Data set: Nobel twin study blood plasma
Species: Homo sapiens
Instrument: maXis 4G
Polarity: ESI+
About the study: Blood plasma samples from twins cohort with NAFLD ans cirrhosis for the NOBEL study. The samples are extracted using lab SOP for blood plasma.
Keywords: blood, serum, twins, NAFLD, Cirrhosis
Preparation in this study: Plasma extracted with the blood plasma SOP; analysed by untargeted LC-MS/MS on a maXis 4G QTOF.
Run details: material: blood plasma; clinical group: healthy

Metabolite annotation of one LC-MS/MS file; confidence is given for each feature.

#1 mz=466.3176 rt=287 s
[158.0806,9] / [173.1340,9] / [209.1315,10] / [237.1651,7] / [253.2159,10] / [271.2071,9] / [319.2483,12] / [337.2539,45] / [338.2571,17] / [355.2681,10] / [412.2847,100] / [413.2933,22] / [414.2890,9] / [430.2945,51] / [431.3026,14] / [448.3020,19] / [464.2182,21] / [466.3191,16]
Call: Level 3: C26H43NO6 | [M+H]+ | glycocholic acid or isomer | CC(CCC(=O)NCC(=O)O)C1CCC2C3C(O)CC4CC(O)CCC4(C)C3CC(O)C12C

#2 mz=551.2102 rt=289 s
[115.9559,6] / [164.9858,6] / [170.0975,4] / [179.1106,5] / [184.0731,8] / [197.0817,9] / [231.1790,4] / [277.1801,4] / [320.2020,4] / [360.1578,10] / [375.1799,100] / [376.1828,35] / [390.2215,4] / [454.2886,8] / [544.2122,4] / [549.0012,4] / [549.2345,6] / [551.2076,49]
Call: Fragments: 375.1799 C21H27O6+, 197.0817 C10H13O4+. The ion is C25H36NaO12+.

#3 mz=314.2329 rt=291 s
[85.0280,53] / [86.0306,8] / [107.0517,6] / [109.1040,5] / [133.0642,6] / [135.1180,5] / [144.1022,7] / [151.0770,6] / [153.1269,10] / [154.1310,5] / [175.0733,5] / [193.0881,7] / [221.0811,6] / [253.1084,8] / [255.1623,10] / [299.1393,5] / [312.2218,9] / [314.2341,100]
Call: Peaks explained: 153.1269 C10H17O+, 85.0280 C4H5O2+. The ion is C17H32NO4+.

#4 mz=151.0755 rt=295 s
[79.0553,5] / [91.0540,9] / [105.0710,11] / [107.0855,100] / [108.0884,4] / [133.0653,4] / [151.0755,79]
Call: Fragments: 107.0855 C8H11+, 105.0710 C8H9+, 91.0540 C7H7+. The ion is C9H11O2+.

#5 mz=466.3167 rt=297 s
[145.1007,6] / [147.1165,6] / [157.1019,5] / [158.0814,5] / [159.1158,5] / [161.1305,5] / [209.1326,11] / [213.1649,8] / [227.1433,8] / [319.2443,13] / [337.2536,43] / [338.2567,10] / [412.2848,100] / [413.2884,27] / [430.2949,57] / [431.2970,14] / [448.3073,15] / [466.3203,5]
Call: Fragment formulas: 448.3073 C26H42NO5+, 430.2949 C26H40NO4+, 412.2848 C26H38NO3+, 337.2536 C24H33O+, 227.1433 C16H19O+, 209.1326 C16H17+. Neutral formula C26H43NO6 ([M+H]+); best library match glycocholic acid, SMILES CC(CCC(=O)NCC(=O)O)C1CCC2C3C(O)CC4CC(O)CCC4(C)C3CC(O)C12C.

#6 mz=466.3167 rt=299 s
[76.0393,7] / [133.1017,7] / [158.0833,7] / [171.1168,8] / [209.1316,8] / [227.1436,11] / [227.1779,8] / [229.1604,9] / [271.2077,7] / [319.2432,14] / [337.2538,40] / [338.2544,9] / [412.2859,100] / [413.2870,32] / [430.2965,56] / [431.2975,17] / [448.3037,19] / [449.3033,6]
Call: Fragments: 430.2965 C26H40NO4+, 412.2859 C26H38NO3+. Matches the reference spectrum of glycocholic acid. Formula C26H43NO6, ion [M+H]+, structure C1(C(C)CCC(=O)NCC(=O)O)CCC2C3C(O)CC4CC(O)CCC4(C)C3CC(O)C12C.

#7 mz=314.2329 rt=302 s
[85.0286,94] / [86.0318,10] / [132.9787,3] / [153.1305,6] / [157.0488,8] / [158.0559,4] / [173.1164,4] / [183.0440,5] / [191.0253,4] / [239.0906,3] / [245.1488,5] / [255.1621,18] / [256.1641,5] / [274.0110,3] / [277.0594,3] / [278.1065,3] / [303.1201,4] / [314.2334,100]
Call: The ion is C17H32NO4+. Likely class: Fatty Acyls.

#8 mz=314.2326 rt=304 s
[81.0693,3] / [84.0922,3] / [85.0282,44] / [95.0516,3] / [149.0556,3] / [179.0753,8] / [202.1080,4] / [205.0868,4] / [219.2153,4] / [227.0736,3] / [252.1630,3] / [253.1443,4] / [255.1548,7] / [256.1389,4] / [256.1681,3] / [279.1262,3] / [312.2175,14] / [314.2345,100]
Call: Main product ions: 202.1080 C9H16NO4+, 85.0282 C4H5O2+, 81.0693 C6H9+. The ion is C17H32NO4+.

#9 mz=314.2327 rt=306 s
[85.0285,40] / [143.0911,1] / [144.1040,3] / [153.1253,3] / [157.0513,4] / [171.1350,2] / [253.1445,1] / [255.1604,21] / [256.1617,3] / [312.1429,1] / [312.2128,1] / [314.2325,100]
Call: Peaks explained: 255.1604 C14H23O4+, 85.0285 C4H5O2+. The ion is C17H32NO4+.

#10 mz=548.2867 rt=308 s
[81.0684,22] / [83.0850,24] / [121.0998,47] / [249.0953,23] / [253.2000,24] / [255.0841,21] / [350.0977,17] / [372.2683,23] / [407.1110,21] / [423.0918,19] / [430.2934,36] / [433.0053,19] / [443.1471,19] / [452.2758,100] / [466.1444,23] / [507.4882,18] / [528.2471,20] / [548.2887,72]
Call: Not annotated.

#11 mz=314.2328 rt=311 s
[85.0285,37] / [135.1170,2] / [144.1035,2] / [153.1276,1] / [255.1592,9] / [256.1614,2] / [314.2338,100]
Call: CAR 10:1, C17H31NO4, [M+H]+; acylcarnitine by its class-specific fragments.

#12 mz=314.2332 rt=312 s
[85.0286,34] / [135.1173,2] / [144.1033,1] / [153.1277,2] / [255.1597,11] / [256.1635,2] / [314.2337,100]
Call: Fragment formulas: 255.1597 C14H23O4+, 85.0286 C4H5O2+. acylcarnitine; CAR 10:1; C17H31NO4; [M+H]+.

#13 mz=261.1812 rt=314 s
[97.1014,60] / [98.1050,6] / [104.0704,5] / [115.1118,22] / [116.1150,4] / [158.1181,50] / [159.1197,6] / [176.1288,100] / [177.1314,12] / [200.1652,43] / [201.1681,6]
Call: Assigned ions: 176.1288 C8H18NO3+, 158.1181 C8H16NO2+, 97.1014 C7H13+. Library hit: Carisoprodol; C12H24N2O4; [M+H]+; CCCC(C)(COC(N)=O)COC(=O)NC(C)C.

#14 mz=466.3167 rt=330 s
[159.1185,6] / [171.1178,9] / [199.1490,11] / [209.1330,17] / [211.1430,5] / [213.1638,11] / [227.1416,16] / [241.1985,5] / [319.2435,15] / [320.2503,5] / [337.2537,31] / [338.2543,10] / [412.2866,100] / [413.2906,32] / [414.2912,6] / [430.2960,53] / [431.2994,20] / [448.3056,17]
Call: The precursor loses H4O2 (two waters) to 430.2960. [M+H]+ of glycocholic acid (C26H43NO6); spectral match. CC(CCC(=O)NCC(=O)O)C1CCC2C3C(O)CC4CC(O)CCC4(C)C3CC(O)C12C

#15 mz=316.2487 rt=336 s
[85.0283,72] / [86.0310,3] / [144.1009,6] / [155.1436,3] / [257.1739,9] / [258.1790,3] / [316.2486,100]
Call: Main product ions: 155.1436 C10H19O+, 85.0283 C4H5O2+. [M+H]+ of CAR 10:0, C17H33NO4 (rule-based lipid annotation).

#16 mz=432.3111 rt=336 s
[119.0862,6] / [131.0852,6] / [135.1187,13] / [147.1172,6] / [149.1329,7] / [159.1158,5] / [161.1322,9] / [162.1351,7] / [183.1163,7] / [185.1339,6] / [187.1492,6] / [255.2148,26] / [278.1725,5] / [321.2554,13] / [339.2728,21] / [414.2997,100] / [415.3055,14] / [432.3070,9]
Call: Main product ions: 414.2997 C26H40NO3+, 161.1322 C12H17+. The ion is C26H42NO4+.

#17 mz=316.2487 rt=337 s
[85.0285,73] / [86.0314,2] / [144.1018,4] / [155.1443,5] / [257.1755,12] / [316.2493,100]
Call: Main product ions: 257.1755 C14H25O4+, 144.1018 C7H14NO2+, 85.0285 C4H5O2+. [M+H]+ of CAR 10:0, C17H33NO4 (rule-based lipid annotation).

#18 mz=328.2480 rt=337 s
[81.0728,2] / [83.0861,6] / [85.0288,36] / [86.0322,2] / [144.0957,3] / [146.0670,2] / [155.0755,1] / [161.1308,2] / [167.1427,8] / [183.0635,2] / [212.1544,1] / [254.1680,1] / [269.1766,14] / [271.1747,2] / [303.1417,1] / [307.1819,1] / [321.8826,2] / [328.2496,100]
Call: Main product ions: 167.1427 C11H19O+, 85.0288 C4H5O2+, 83.0861 C6H11+. The ion is C18H34NO4+.

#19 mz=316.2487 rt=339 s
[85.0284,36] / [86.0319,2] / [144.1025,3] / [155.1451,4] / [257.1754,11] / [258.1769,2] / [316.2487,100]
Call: Assigned ions: 257.1754 C14H25O4+, 144.1025 C7H14NO2+, 85.0284 C4H5O2+. acylcarnitine; CAR 10:0; C17H33NO4; [M+H]+.

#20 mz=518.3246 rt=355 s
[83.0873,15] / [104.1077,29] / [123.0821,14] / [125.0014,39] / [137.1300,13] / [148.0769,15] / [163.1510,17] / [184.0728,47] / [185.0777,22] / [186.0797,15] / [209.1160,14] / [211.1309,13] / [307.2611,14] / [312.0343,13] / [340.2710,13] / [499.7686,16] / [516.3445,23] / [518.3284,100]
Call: Fragment formulas: 184.0728 C5H15NO4P+, 104.1077 C5H14NO+. [M+H]+ of LPC 18:3, C26H48NO7P (rule-based lipid annotation).

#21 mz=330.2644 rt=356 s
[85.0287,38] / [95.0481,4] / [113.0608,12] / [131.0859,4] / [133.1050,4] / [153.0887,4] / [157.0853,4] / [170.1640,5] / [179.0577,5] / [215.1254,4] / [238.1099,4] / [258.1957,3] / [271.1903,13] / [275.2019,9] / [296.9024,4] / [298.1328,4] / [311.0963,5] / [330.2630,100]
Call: Assigned ions: 271.1903 C15H27O4+, 157.0853 C8H13O3+, 131.0859 C10H11+, 113.0608 C6H9O2+, 85.0287 C4H5O2+. The ion is C18H36NO4+.

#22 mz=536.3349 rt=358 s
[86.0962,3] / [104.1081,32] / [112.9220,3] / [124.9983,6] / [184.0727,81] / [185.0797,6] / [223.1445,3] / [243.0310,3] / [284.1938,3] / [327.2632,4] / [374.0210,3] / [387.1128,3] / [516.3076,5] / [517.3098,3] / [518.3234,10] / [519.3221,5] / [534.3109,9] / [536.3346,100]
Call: Assigned ions: 518.3234 C26H49NO7P+, 184.0727 C5H15NO4P+. Likely formula C26H50NO8P ([M+H]+, ion C26H51NO8P+). Likely class: Glycerophospholipids.

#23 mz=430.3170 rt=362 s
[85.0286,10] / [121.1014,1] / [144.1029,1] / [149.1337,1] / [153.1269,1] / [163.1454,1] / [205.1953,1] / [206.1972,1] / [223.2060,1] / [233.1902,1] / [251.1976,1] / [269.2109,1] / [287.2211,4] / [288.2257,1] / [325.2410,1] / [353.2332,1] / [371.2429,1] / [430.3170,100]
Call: Fragments: 287.2211 C16H31O4+, 85.0286 C4H5O2+. [M+H]+ of CAR 16:1;O2, C23H43NO6 (rule-based lipid annotation).

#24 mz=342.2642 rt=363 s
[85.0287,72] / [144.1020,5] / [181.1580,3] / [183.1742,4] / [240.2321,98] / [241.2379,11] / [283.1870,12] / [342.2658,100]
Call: Fragment formulas: 240.2321 C15H30NO+, 144.1020 C7H14NO2+, 85.0287 C4H5O2+. The ion is C19H36NO4+.

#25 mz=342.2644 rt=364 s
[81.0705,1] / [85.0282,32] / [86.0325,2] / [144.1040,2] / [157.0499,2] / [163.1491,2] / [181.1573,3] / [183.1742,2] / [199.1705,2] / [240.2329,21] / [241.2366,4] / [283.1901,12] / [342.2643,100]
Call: The ion is C19H36NO4+.

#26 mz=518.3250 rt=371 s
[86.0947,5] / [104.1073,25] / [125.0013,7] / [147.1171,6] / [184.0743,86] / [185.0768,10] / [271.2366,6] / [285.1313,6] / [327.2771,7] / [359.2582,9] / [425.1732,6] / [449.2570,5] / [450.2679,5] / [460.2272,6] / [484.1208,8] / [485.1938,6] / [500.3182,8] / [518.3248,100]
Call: Fragments: 359.2582 C23H35O3+, 184.0743 C5H15NO4P+, 104.1073 C5H14NO+. [M+H]+ of LPC 18:3, C26H48NO7P (rule-based lipid annotation).

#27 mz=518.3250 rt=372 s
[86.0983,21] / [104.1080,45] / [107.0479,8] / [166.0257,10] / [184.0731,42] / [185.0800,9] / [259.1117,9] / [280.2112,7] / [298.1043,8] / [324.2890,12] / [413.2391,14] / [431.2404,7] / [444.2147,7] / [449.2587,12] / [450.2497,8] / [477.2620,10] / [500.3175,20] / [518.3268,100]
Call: Fragment formulas: 324.2890 C20H38NO2+, 298.1043 C10H21NO7P+, 259.1117 C19H15O+, 184.0731 C5H15NO4P+, 166.0257 C4H9NO4P+, 104.1080 C5H14NO+. Level 3: LPC 18:3 | C26H48NO7P | [M+H]+.

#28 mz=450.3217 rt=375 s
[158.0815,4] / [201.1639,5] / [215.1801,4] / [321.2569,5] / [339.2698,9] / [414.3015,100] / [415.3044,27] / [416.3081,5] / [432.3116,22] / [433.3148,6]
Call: Assigned ions: 432.3116 C26H42NO4+, 414.3015 C26H40NO3+, 339.2698 C24H35O+, 321.2569 C24H33+, 215.1801 C16H23+, 201.1639 C15H21+. [M+H]+, C26H43NO5, C12CC(O)CCC1(C)C1CCC3(C)C(C(C)CCC(=O)NCC(=O)O)CCC3C1C(O)C2, Glycoursodeoxycholic acid [level 2] Could also be Glycohyodeoxycholic acid (CC(CCC(=O)NCC(=O)O)C1CCC2C3CC(O)C4CC(O)CCC4(C)C3CCC12C).

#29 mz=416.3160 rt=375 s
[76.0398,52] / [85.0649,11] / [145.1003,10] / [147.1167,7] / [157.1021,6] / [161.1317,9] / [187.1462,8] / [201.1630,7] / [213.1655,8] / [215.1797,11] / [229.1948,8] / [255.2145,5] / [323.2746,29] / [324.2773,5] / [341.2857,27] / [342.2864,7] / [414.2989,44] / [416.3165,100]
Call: Fragments: 341.2857 C24H37O+, 323.2746 C24H35+, 85.0649 C5H9O+, 76.0398 C2H6NO2+. [M+H-H2O]+ of C26H43NO4: Glycolithocholic acid, CC(CCC(=O)NCC(=O)O)C1CCC2C3CCC4CC(O)CCC4(C)C3CCC12C, or an isomer much like it.
Structure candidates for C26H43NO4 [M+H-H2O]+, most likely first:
- Glycolithocholic acid, CC(CCC(=O)NCC(=O)O)C1CCC2C3CCC4CC(O)CCC4(C)C3CCC12C 0.39
- other 0.61
